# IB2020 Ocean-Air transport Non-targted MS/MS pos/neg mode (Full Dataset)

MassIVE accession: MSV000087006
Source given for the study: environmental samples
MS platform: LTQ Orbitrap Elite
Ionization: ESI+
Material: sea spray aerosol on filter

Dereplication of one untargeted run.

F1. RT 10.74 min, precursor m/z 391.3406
strong (>30%): 89.059 109.101 [C8H13+] 133.086 195.122 [C8H19O5+]
medium (5-30%): 57.071 [C4H9+] 69.070 [C5H9+] 71.085 [C5H11+] 81.070 [C6H9+] 83.085 [C6H11+] 85.101 [C6H13+] 95.085 [C7H11+] 97.065 [C6H9O+] 97.101 [C7H13+] 107.070 [C4H11O3+] 107.085 [C8H11+] 111.117 [C8H15+] 119.085 [C9H11+] 121.101 [C9H13+] 123.080 [C8H11O+] 123.116 [C9H15+] 127.111 [C8H15O+] 135.116 [C10H15+] 137.132 [C10H17+] 147.117 [C11H15+] 149.023 149.132 [C11H17+] 151.097 [C6H15O4+] 151.148 [C11H19+] 163.148 [C12H19+] 177.111 177.164 [C13H21+] 191.179 [C14H23+] 305.249 355.302 373.312 383.999
ID: Ion C22H47O5+, likely [M+H]+ of C22H46O5; structure open.
Chance of each structure for C22H46O5 [M+H]+: 2-[2-[2-(2-tetradecoxyethoxy)ethoxy]ethoxy]ethanol, CCCCCCCCCCCCCCOCCOCCOCCOCCO: 0.27; something else: 0.73

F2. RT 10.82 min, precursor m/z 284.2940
strong (>30%): 284.293 [C18H38NO+ (precursor)]
medium (5-30%): 74.060 [C3H8NO+] 140.107 186.185 [C11H24NO+ loss of C7H14]
weak (<5%): 116.070 146.153 [C8H20NO+] 155.130 172.132
ID: Ion C18H38NO+, likely [M+H]+ of C18H37NO; structure open.
Chance of each structure for C18H37NO [M+H]+: N-heptylundecanamide, CCCCCCCCCCC(=O)NCCCCCCC: 0.21; Dodecanamide, N-hexyl-, CCCCCCCCCCCC(=O)NCCCCCC: 0.05; something else: 0.74

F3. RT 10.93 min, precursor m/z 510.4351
strong (>30%): 89.059 133.086
medium (5-30%): 71.086 [C5H11+] 83.086 [C6H11+] 85.101 [C6H13+] 87.044 [C4H7O2+] 97.101 [C7H13+] 107.070 [C4H11O3+] 109.101 [C8H13+] 111.117 [C8H15+] 117.091 [C6H13O2+] 123.116 [C9H15+] 151.096 [C6H15O4+] 177.112 195.123 [C8H19O5+] 239.150 283.175 [C12H27O7+]
weak (<5%): 81.070 [C6H9+] 243.836
ID: Ion C27H60NO7+, likely [M+NH4]+ of C27H56O7; structure open. Likely class: Organooxygen compounds.
Chance of each structure for C27H56O7 [M+NH4]+: CCCCCCCCCCCCCCCOCCOCCOCCOCCOCCOCCO: 0.50; something else: 0.50

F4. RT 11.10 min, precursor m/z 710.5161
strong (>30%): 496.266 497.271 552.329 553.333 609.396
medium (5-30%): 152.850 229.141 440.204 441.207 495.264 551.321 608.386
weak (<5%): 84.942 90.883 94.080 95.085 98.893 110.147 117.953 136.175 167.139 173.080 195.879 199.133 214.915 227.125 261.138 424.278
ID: Not annotated.

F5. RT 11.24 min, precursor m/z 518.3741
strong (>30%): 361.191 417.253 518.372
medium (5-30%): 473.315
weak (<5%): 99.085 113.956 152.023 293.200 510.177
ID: No confident match or formula.

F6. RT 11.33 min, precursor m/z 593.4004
strong (>30%): 593.399 [C32H58NaO8+ (precursor)]
medium (5-30%): 481.275 [C24H42NaO8+]
weak (<5%): 211.094 [C9H16NaO4+] 227.126 [C10H20NaO4+] 281.171 [C14H26NaO4+] 313.236 [C18H33O4+] 335.218 [C18H32NaO4+] 337.163 383.313 [C21H44NaO4+] 482.277 505.343
ID: Ion C32H58NaO8+, likely [M+Na]+ of C32H58O8; structure open. Likely class: Fatty Acyls.

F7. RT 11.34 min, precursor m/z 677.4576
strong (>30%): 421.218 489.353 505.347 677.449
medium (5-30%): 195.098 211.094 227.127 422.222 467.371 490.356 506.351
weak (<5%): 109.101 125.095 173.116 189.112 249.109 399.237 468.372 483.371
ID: Unknown.

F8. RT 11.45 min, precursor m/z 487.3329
strong (>30%): 375.207 [C22H32O3P+]
medium (5-30%): 319.145 [C18H24O3P+] 431.270 [C26H40O3P+ loss of C4H8]
ID: Ion C30H48O3P+, likely [M+H]+ of C30H47O3P; structure open.
Chance of each structure for C30H47O3P [M+H]+: CCP(=O)(Oc1ccc(C(C)(C)C)cc1C(C)(C)C)Oc1ccc(C(C)(C)C)cc1C(C)(C)C (in silico): 0.08; bis(2,4-ditert-butyl-6-methylphenyl) hydrogen phosphite, Cc1cc(C(C)(C)C)cc(C(C)(C)C)c1OP(O)Oc1c(C)cc(C(C)(C)C)cc1C(C)(C)C: 0.06; bis(2,4-ditert-butylphenyl) ethyl phosphite, CCOP(Oc1ccc(C(C)(C)C)cc1C(C)(C)C)Oc1ccc(C(C)(C)C)cc1C(C)(C)C: 0.04; bis(2,6-ditert-butyl-4-methylphenyl) hydrogen phosphite, Cc1cc(C(C)(C)C)c(OP(O)Oc2c(C(C)(C)C)cc(C)cc2C(C)(C)C)c(C(C)(C)C)c1: 0.04; something else: 0.78

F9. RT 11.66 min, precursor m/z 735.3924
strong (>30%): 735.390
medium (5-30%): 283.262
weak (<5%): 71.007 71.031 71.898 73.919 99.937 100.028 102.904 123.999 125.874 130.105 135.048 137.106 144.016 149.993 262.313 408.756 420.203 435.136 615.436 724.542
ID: Not annotated.

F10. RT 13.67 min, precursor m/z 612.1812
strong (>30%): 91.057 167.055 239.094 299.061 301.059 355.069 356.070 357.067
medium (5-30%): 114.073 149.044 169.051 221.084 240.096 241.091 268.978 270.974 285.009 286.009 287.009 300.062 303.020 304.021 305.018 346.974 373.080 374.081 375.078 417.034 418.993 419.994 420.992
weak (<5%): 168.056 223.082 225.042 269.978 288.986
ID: No annotation.

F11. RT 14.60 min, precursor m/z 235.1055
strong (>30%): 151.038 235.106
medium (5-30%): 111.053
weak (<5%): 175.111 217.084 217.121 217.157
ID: Unknown.

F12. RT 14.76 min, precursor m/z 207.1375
strong (>30%): 207.136 [C13H19O2+ (precursor)]
medium (5-30%): 109.063 119.084 [C9H11+ loss of C4H8O2] 133.064 [C9H9O+ loss of C4H10O] 133.101 [C10H13+ loss of C3H6O2] 137.058 137.095 [C9H13O+ loss of C4H6O] 147.044 147.080 [C10H11O+ loss of C3H8O] 147.117 [C11H15+ loss of C2H4O2] 149.095 [C10H13O+ loss of C3H6O] 151.074 [C9H11O2+ loss of C4H8] 161.059 161.095 [C11H13O+ loss of C2H6O] 161.132 [C12H17+ loss of CH2O2] 165.090 [C10H13O2+ loss of C3H6] 165.126 179.070 179.105 [C11H15O2+ loss of C2H4] 189.054 189.090 189.126 [C13H17O+ loss of H2O] 189.163
weak (<5%): 61.924 63.082 76.948 95.049 [C6H7O+] 107.085 [C8H11+] 119.884 121.100 123.080 [C8H11O+ loss of C5H8O] 130.167 160.182 179.142 185.023 201.097
ID: The ion is C13H19O2+.

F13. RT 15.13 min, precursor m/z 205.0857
strong (>30%): 205.085 [C12H13O3+ (precursor)]
medium (5-30%): 145.064 [C10H9O+ loss of C2H4O2] 145.100 159.080 [C11H11O+ loss of CH2O2] 159.116 163.075 [C10H11O2+ loss of C2H2O] 163.111 177.054 [C10H9O3+ loss of C2H4] 177.091 [C11H13O2+ loss of CO] 187.075 [C12H11O2+ loss of H2O] 187.111
weak (<5%): 59.037 81.073 81.869 88.014 131.085 [C10H11+ loss of C2H2O3] 135.043 [C8H7O2+ loss of C4H6O] 135.080 [C9H11O+ loss of C3H2O2] 142.906 146.177 147.081 [C10H11O+ loss of C2H2O2] 149.059 [C9H9O2+ loss of C3H4O] 149.096 [C10H13O+ loss of C2O2] 149.132 161.095 [C11H13O+ loss of CO2] 163.039 [C9H7O3+ loss of C3H6] 177.126 187.038 187.146
ID: The ion is C12H13O3+.

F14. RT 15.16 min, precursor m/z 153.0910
strong (>30%): 125.059 [C7H9O2+ loss of C2H4] 153.090 [C9H13O2+ (precursor)]
medium (5-30%): 93.070 [C7H9+ loss of C2H4O2] 97.064 [C6H9O+ loss of C3H4O] 107.049 [C7H7O+ loss of C2H6O] 107.085 [C8H11+ loss of CH2O2] 111.044 [C6H7O2+ loss of C3H6] 111.080 [C7H11O+ loss of C2H2O] 125.096 [C8H13O+ loss of CO] 135.043 135.080 [C9H11O+ loss of H2O] 135.116
weak (<5%): 79.054 [C6H7+ loss of C3H6O2] 80.031 83.049 [C5H7O+ loss of C4H6O] 95.049 [C6H7O+ loss of C3H6O] 96.989 109.065 [C7H9O+ loss of C2H4O] 109.101 [C8H13+ loss of CO2] 110.086 132.925
ID: The ion is C9H13O2+.

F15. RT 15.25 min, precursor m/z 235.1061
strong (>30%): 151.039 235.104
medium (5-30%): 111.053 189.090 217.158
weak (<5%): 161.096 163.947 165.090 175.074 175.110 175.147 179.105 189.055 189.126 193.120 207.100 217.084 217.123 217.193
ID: Not annotated.

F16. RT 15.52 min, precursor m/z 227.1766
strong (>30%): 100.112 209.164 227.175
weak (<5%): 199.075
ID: Unassigned.

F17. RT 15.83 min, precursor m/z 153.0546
strong (>30%): 153.056 [C8H9O3+ (precursor)]
medium (5-30%): 93.070 107.048 [C7H7O+ loss of CH2O2] 107.085 111.044 [C6H7O2+ loss of C2H2O] 111.080 121.028 [C7H5O2+ loss of CH4O] 125.059 [C7H9O2+ loss of CO] 125.096 135.044 [C8H7O2+ loss of H2O] 135.080 135.117
weak (<5%): 52.914 54.915 62.044 69.034 [C4H5O+ loss of C4H4O2] 78.959 79.054 [C6H7+ loss of C2H2O3] 83.049 [C5H7O+ loss of C3H2O2] 95.049 [C6H7O+ loss of C2H2O2] 95.086 97.064 [C6H9O+ loss of C2O2] 109.065 [C7H9O+ loss of CO2] 109.101 115.037 118.836 124.089 125.023 [C6H5O3+ loss of C2H4]
ID: The ion is C8H9O3+.
